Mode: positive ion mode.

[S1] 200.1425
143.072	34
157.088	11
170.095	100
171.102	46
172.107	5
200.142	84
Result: C14H18N+; most likely C14H17N as [M+H]+. No structure assigned. Class: Quinolines and derivatives. (p = 0.98). Retention 244 s.
Annotated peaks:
  143.072 C10H9N+•
  157.088 C11H11N+•
  170.095 C12H12N+ (loss of C2H6)
  200.142 C14H18N+ (precursor)

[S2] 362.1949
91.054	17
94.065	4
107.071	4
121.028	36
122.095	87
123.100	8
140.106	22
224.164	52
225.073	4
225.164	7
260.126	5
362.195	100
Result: C20H28NO5+; most likely C20H27NO5 as [M+H]+. No structure assigned. Class: Benzene and substituted derivatives. (p = 0.99). Retention 253 s.
Annotated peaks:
  91.054 C7H7+
  94.065 C6H8N+
  107.071 C4H11O3+
  121.028 C7H5O2+
  122.095 C8H12N+
  140.106 C8H14NO+
  224.164 C13H22NO2+
  260.126 C15H18NO3+
  362.195 C20H28NO5+ (precursor)

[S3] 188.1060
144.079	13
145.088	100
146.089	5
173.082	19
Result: C12H14NO+; most likely C12H13NO as [M+H]+. No structure assigned. (p = 0.96). Retention 254 s.
Annotated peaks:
  144.079 C10H10N+ (loss of C2H4O)
  145.088 C10H11N+•
  173.082 C11H11NO+•

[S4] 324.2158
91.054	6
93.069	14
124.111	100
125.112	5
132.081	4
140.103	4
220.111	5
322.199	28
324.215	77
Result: C18H30NO4+; most likely C18H29NO4 as [M+H]+. No structure assigned. (p = 0.97). Retention 249 s.
Annotated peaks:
  91.054 C7H7+
  93.069 C7H9+
  124.111 C8H14N+
  132.081 C9H10N+
  324.215 C18H30NO4+ (precursor)
Chance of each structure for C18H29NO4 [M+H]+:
  CN1C2CCC1CC(OC(=O)C1C(O)C(O)C3CC1C3(C)C)C2: 24%
  other: 76%

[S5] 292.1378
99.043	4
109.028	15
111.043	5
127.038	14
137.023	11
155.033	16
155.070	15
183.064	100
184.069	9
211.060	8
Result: C12H22NO7+; most likely C12H18O7 as [M+NH4]+. No structure assigned. (p = 0.97). Retention 224 s.
Annotated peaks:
  99.043 C5H7O2+
  109.028 C6H5O2+
  111.043 C6H7O2+
  127.038 C6H7O3+
  137.023 C7H5O3+
  155.033 C7H7O4+
  155.070 C8H11O3+
  183.064 C9H11O4+

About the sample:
Source given for the study: food metagenome
MS platform: maXis
Material: food
Method: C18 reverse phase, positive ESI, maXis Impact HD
Extract: ethanol-water
Data set: GFOP - Food - Plate1-26;28
